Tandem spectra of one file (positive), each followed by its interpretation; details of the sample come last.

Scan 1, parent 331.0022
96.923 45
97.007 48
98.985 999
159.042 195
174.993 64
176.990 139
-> Not annotated. RT 1.1 min. Energy setting: 27.5.

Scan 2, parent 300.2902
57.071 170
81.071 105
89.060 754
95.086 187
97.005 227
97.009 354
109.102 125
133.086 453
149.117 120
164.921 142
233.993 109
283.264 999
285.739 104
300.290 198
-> The ion is C18H38NO2+. RT 0.7 min. Energy setting: 27.5.
Peaks:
  m/z 300.290 precursor
  m/z 283.264 C18H35O2+
  m/z 109.102 C8H13+
  m/z 95.086 C7H11+
  m/z 81.071 C6H9+
  m/z 57.071 C4H9+

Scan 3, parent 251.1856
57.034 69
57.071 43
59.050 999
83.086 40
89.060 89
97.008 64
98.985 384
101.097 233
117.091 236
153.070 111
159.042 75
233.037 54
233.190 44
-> C12H27O5+; most likely C12H26O5 as [M+H]+. No structure assigned. Likely class: Organooxygen compounds. RT 0.4 min. Energy setting: 27.5.
Peaks:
  m/z 117.091 C6H13O2+
  m/z 101.097 C6H13O+
  m/z 89.060 C4H9O2+
  m/z 83.086 C6H11+
  m/z 59.050 C3H7O+
  m/z 57.071 C4H9+
  m/z 57.034 C3H5O+
Possible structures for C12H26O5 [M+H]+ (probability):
  Tetrapropylene glycol, CC(O)COC(C)COC(C)COC(C)CO 0.31
  1-[2-[2-(2-hydroxypropoxy)propoxy]propoxy]propan-2-ol, CC(O)COCC(C)OCC(C)OCC(C)O 0.06
  3-[3-[3-(3-hydroxypropoxy)propoxy]propoxy]propan-1-ol, OCCCOCCCOCCCOCCCO 0.05
  CC(O)COC(C)COCC(C)OCC(C)O 0.03
  not listed 0.55

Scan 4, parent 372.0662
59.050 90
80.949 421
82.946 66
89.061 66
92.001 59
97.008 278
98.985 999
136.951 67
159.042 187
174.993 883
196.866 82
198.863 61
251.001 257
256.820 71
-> Unknown. RT 1.1 min. Energy setting: 27.5.

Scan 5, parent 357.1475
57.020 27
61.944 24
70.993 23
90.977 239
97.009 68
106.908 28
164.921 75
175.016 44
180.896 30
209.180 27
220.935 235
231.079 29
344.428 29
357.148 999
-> Unassigned. RT 1.8 min. Energy setting: 27.5.

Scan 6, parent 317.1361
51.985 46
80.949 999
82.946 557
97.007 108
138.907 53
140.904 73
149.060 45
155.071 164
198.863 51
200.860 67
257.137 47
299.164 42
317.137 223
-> No annotation. RT 1.1 min. Energy setting: 27.5.

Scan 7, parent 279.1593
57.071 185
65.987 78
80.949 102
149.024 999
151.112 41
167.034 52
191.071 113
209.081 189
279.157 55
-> C16H23O4+; most likely C16H22O4 as [M+H]+. No structure assigned. Likely class: Benzene and substituted derivatives. RT 1.1 min. Energy setting: 27.5.
Peaks:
  m/z 279.157 precursor
  m/z 209.081 C11H13O4+
  m/z 191.071 C11H11O3+
  m/z 167.034 C8H7O4+
  m/z 151.112 C10H15O+
  m/z 149.024 C8H5O3+
  m/z 57.071 C4H9+
Possible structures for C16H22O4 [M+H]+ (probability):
  2-O-pentan-2-yl 1-O-propyl benzene-1,2-dicarboxylate, CCCOC(=O)c1ccccc1C(=O)OC(C)CCC 0.06
  Dibutyl phthalate, CCCCOC(=O)c1ccccc1C(=O)OCCCC 0.04
  Diisobutyl phthalate, CC(C)COC(=O)c1ccccc1C(=O)OCC(C)C 0.03
  not listed 0.87

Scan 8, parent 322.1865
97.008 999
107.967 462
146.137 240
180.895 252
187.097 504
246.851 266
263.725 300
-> Unassigned. RT 0.6 min. Energy setting: 27.5.

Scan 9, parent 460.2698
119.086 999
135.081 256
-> Formula only (level 4): ion C26H38NO6+; adduct uncertain. RT 1.2 min. Energy setting: 27.5.
Peaks:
  m/z 135.081 C9H11O+
  m/z 119.086 C9H11+

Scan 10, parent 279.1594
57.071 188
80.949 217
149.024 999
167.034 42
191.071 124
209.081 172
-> C16H23O4+; most likely C16H22O4 as [M+H]+. No structure assigned. Likely class: Benzene and substituted derivatives. RT 1.4 min. Energy setting: 27.5.
Peaks:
  m/z 209.081 C11H13O4+
  m/z 191.071 C11H11O3+
  m/z 167.034 C8H7O4+
  m/z 149.024 C8H5O3+
  m/z 57.071 C4H9+
Possible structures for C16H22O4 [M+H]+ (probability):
  2-O-pentan-2-yl 1-O-propyl benzene-1,2-dicarboxylate, CCCOC(=O)c1ccccc1C(=O)OC(C)CCC 0.06
  Dibutyl phthalate, CCCCOC(=O)c1ccccc1C(=O)OCCCC 0.04
  Diisobutyl phthalate, CC(C)COC(=O)c1ccccc1C(=O)OCC(C)C 0.03
  not listed 0.87

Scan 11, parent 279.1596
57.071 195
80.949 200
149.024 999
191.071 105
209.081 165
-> C16H23O4+; most likely C16H22O4 as [M+H]+. No structure assigned. Likely class: Benzene and substituted derivatives. RT 1.6 min. Energy setting: 27.5.
Peaks:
  m/z 209.081 C11H13O4+
  m/z 191.071 C11H11O3+
  m/z 149.024 C8H5O3+
  m/z 57.071 C4H9+
Possible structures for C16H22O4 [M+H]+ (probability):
  2-O-pentan-2-yl 1-O-propyl benzene-1,2-dicarboxylate, CCCOC(=O)c1ccccc1C(=O)OC(C)CCC 0.06
  Dibutyl phthalate, CCCCOC(=O)c1ccccc1C(=O)OCCCC 0.04
  Diisobutyl phthalate, CC(C)COC(=O)c1ccccc1C(=O)OCC(C)C 0.03
  not listed 0.87

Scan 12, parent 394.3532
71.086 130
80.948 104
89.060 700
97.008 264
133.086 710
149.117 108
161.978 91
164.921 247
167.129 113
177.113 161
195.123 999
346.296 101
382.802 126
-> C21H48NO5+; most likely C21H44O5 as [M+NH4]+. No structure assigned. Likely class: Organooxygen compounds. RT 0.5 min. Energy setting: 27.5.
Peaks:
  m/z 346.296 C19H40NO4+
  m/z 195.123 C8H19O5+
  m/z 149.117 C7H17O3+
  m/z 71.086 C5H11+
Possible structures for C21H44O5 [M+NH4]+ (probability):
  2-[2-[2-(2-tridecoxyethoxy)ethoxy]ethoxy]ethanol, CCCCCCCCCCCCCOCCOCCOCCOCCO 0.13
  2-[2-[2-(2-tridecan-7-yloxyethoxy)ethoxy]ethoxy]ethanol, CCCCCCC(CCCCCC)OCCOCCOCCOCCO 0.06
  CCCCCCCCCCCC(C)OCCOCCOCCOCCO (in silico) 0.04
  not listed 0.77

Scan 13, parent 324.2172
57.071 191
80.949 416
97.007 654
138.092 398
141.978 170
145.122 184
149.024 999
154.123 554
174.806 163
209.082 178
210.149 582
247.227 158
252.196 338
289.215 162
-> The ion is C18H30NO4+. RT 1.7 min. Energy setting: 27.5.
Peaks:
  m/z 252.196 C15H26NO2+
  m/z 210.149 C12H20NO2+
  m/z 209.082 C11H13O4+
  m/z 154.123 C9H16NO+
  m/z 149.024 C8H5O3+
  m/z 145.122 C8H17O2+
  m/z 138.092 C8H12NO+
  m/z 57.071 C4H9+
Possible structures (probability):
  Dipentyl phthalate, CCCCCOC(=O)c1ccccc1C(=O)OCCCCC as [M+NH4]+ 0.23
  O=C(O)CC1(CNC(=O)OC2C=CCCCCC2)CCCCC1 as [M+H]+ (in silico) 0.03
  not listed 0.74

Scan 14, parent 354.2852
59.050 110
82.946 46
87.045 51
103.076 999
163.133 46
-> C17H40NO6+; most likely C17H36O6 as [M+NH4]+. No structure assigned. Likely class: Organooxygen compounds. RT 1.5 min. Energy setting: 27.5.
Peaks:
  m/z 163.133 C8H19O3+
  m/z 103.076 C5H11O2+
  m/z 87.045 C4H7O2+
  m/z 59.050 C3H7O+
Possible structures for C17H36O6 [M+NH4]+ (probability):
  CCCCOCCOCCOCOCCOCCOCCCC 0.32
  not listed 0.68

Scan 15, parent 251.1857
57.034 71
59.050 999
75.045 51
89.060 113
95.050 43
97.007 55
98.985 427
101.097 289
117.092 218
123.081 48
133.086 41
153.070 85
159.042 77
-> C12H27O5+; most likely C12H26O5 as [M+H]+. No structure assigned. Likely class: Organooxygen compounds. RT 0.6 min. Energy setting: 27.5.
Peaks:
  m/z 133.086 C6H13O3+
  m/z 123.081 C8H11O+
  m/z 117.092 C6H13O2+
  m/z 101.097 C6H13O+
  m/z 95.050 C6H7O+
  m/z 89.060 C4H9O2+
  m/z 75.045 C3H7O2+
  m/z 59.050 C3H7O+
  m/z 57.034 C3H5O+
Possible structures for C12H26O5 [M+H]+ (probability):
  Tetrapropylene glycol, CC(O)COC(C)COC(C)COC(C)CO 0.31
  1-[2-[2-(2-hydroxypropoxy)propoxy]propoxy]propan-2-ol, CC(O)COCC(C)OCC(C)OCC(C)O 0.06
  3-[3-[3-(3-hydroxypropoxy)propoxy]propoxy]propan-1-ol, OCCCOCCCOCCCOCCCO 0.05
  CC(O)COC(C)COCC(C)OCC(C)O 0.03
  not listed 0.55

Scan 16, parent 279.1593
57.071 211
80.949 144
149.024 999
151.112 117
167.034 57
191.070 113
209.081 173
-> C16H23O4+; most likely C16H22O4 as [M+H]+. No structure assigned. Likely class: Benzene and substituted derivatives. RT 1.3 min. Energy setting: 27.5.
Peaks:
  m/z 209.081 C11H13O4+
  m/z 191.070 C11H11O3+
  m/z 167.034 C8H7O4+
  m/z 151.112 C10H15O+
  m/z 149.024 C8H5O3+
  m/z 57.071 C4H9+
Possible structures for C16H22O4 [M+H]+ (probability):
  2-O-pentan-2-yl 1-O-propyl benzene-1,2-dicarboxylate, CCCOC(=O)c1ccccc1C(=O)OC(C)CCC 0.05
  Dibutyl phthalate, CCCCOC(=O)c1ccccc1C(=O)OCCCC 0.04
  Diisobutyl phthalate, CC(C)COC(=O)c1ccccc1C(=O)OCC(C)C 0.03
  not listed 0.88

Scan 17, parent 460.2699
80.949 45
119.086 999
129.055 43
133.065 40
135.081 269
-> The ion is best explained as C26H38NO6+. RT 1.4 min. Energy setting: 27.5.
Peaks:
  m/z 135.081 C9H11O+
  m/z 133.065 C9H9O+
  m/z 129.055 C6H9O3+
  m/z 119.086 C9H11+

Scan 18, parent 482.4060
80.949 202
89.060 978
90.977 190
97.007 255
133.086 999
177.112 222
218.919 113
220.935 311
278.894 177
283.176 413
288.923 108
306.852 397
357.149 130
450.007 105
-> C25H56NO7+; most likely C25H52O7 as [M+NH4]+. No structure assigned. Likely class: Organooxygen compounds. RT 1.8 min. Energy setting: 27.5.
Peaks:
  m/z 283.176 C12H27O7+
Possible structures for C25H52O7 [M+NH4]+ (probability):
  CCCCCCCCCCCCCOCCOCCOCCOCCOCCOCCO 0.29
  CC(C)CCCCCCCCCCOCCOCCOCCOCCOCCOCCO 0.04
  CCCCCCCCCCCC(C)OCCOCCOCCOCCOCCOCCO (in silico) 0.04
  not listed 0.63

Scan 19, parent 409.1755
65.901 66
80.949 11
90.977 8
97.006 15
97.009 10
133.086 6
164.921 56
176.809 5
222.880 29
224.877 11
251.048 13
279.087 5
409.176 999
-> Not annotated. RT 1.4 min. Energy setting: 27.5.

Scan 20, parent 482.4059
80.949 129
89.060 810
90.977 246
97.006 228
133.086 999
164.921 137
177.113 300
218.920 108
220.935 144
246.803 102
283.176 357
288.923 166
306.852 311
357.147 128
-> C25H56NO7+; most likely C25H52O7 as [M+NH4]+. No structure assigned. Likely class: Organooxygen compounds. RT 1.6 min. Energy setting: 27.5.
Peaks:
  m/z 283.176 C12H27O7+
Possible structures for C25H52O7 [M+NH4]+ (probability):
  CCCCCCCCCCCCCOCCOCCOCCOCCOCCOCCO 0.29
  CC(C)CCCCCCCCCCOCCOCCOCCOCCOCCOCCO 0.04
  CCCCCCCCCCCC(C)OCCOCCOCCOCCOCCOCCO (in silico) 0.04
  not listed 0.63

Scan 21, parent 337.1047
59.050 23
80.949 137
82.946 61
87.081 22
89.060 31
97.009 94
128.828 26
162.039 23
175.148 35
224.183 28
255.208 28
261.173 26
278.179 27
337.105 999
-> Unknown. RT 1.1 min. Energy setting: 27.5.

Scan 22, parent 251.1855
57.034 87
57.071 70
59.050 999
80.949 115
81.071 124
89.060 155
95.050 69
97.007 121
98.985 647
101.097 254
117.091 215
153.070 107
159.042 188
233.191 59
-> C12H27O5+; most likely C12H26O5 as [M+H]+. No structure assigned. Likely class: Organooxygen compounds. RT 1.2 min. Energy setting: 27.5.
Peaks:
  m/z 117.091 C6H13O2+
  m/z 101.097 C6H13O+
  m/z 95.050 C6H7O+
  m/z 89.060 C4H9O2+
  m/z 81.071 C6H9+
  m/z 59.050 C3H7O+
  m/z 57.071 C4H9+
  m/z 57.034 C3H5O+
Possible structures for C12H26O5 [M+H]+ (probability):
  Tetrapropylene glycol, CC(O)COC(C)COC(C)COC(C)CO 0.31
  1-[2-[2-(2-hydroxypropoxy)propoxy]propoxy]propan-2-ol, CC(O)COCC(C)OCC(C)OCC(C)O 0.06
  3-[3-[3-(3-hydroxypropoxy)propoxy]propoxy]propan-1-ol, OCCCOCCCOCCCOCCCO 0.05
  CC(O)COC(C)COCC(C)OCC(C)O 0.03
  not listed 0.55

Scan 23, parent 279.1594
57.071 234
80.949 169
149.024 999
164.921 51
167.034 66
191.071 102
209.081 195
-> C16H23O4+; most likely C16H22O4 as [M+H]+. No structure assigned. Likely class: Benzene and substituted derivatives. RT 0.5 min. Energy setting: 27.5.
Peaks:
  m/z 209.081 C11H13O4+
  m/z 191.071 C11H11O3+
  m/z 167.034 C8H7O4+
  m/z 149.024 C8H5O3+
  m/z 57.071 C4H9+
Possible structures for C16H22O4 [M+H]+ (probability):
  2-O-pentan-2-yl 1-O-propyl benzene-1,2-dicarboxylate, CCCOC(=O)c1ccccc1C(=O)OC(C)CCC 0.06
  Dibutyl phthalate, CCCCOC(=O)c1ccccc1C(=O)OCCCC 0.04
  Diisobutyl phthalate, CC(C)COC(=O)c1ccccc1C(=O)OCC(C)C 0.03
  not listed 0.87

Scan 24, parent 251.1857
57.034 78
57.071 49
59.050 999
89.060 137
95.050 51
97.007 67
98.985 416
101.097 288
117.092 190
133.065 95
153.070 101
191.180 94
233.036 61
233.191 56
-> C12H27O5+; most likely C12H26O5 as [M+H]+. No structure assigned. Likely class: Organooxygen compounds. RT 1.5 min. Energy setting: 27.5.
Peaks:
  m/z 117.092 C6H13O2+
  m/z 101.097 C6H13O+
  m/z 95.050 C6H7O+
  m/z 89.060 C4H9O2+
  m/z 59.050 C3H7O+
  m/z 57.071 C4H9+
  m/z 57.034 C3H5O+
Possible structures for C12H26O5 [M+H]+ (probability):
  Tetrapropylene glycol, CC(O)COC(C)COC(C)COC(C)CO 0.31
  1-[2-[2-(2-hydroxypropoxy)propoxy]propoxy]propan-2-ol, CC(O)COCC(C)OCC(C)OCC(C)O 0.06
  3-[3-[3-(3-hydroxypropoxy)propoxy]propoxy]propan-1-ol, OCCCOCCCOCCCOCCCO 0.05
  CC(O)COC(C)COCC(C)OCC(C)O 0.03
  not listed 0.55

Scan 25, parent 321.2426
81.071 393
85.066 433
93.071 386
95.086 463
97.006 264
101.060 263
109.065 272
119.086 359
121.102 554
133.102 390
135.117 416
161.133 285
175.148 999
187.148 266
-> The ion is C20H33O3+. RT 1.1 min. Energy setting: 27.5.
Peaks:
  m/z 187.148 C14H19+
  m/z 175.148 C13H19+
  m/z 161.133 C12H17+
  m/z 135.117 C10H15+
  m/z 133.102 C10H13+
  m/z 121.102 C9H13+
  m/z 119.086 C9H11+
  m/z 109.065 C7H9O+
  m/z 101.060 C5H9O2+
  m/z 95.086 C7H11+
  m/z 93.071 C7H9+
  m/z 85.066 C5H9O+
  m/z 81.071 C6H9+

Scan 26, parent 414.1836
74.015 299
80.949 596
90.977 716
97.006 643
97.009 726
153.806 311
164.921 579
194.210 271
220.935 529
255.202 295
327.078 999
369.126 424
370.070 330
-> Unassigned. RT 0.6 min. Energy setting: 27.5.

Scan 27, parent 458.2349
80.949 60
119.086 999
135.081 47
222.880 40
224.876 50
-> No annotation. RT 1.1 min. Energy setting: 27.5.

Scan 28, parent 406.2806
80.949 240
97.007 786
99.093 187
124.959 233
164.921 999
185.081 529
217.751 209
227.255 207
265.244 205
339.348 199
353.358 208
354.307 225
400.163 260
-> No confident match or formula. RT 0.6 min. Energy setting: 27.5.

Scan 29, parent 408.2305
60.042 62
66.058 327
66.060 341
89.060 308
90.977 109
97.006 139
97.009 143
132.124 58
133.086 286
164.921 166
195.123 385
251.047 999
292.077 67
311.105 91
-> No confident match or formula. RT 0.6 min. Energy setting: 27.5.

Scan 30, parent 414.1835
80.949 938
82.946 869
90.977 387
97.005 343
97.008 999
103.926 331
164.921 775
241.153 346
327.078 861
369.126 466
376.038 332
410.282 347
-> Unknown. RT 1.5 min. Energy setting: 27.5.

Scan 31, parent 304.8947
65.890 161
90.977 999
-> Unassigned. RT 0.4 min. Energy setting: 27.5.

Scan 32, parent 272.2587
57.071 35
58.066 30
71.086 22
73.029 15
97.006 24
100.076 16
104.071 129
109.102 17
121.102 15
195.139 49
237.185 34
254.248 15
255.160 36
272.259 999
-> The ion is C16H34NO2+. RT 1.4 min. Energy setting: 27.5.
Peaks:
  m/z 272.259 precursor
  m/z 254.248 C16H32NO+
  m/z 121.102 C9H13+
  m/z 109.102 C8H13+
  m/z 104.071 C4H10NO2+
  m/z 100.076 C5H10NO+
  m/z 73.029 C3H5O2+
  m/z 71.086 C5H11+
  m/z 58.066 C3H8N+
  m/z 57.071 C4H9+
Possible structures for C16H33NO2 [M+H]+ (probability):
  2-(Dodecyldimethylammonio)acetate, CCCCCCCCCCCC[N+](C)(C)CC(=O)[O-] 0.17
  not listed 0.83

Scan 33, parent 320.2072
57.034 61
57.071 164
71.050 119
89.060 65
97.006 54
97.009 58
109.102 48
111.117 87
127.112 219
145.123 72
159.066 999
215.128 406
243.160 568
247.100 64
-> The ion is C15H30NO6+. RT 1.6 min. Energy setting: 27.5.
Peaks:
  m/z 243.160 C13H23O4+
  m/z 215.128 C11H19O4+
  m/z 159.066 C7H11O4+
  m/z 145.123 C8H17O2+
  m/z 127.112 C8H15O+
  m/z 111.117 C8H15+
  m/z 109.102 C8H13+
  m/z 89.060 C4H9O2+
  m/z 71.050 C4H7O+
  m/z 57.071 C4H9+
  m/z 57.034 C3H5O+

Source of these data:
Sample origin: Homo sapiens
Mass spectrometer: Thermo Q Exactive Orbitrap
Method: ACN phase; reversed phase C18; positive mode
Material: Adipocyte spheroids
Extract: ACN phase
Time: day 0
Strain: TERT-hWA
Treatment: adipogenic differentiation cocktail
Study: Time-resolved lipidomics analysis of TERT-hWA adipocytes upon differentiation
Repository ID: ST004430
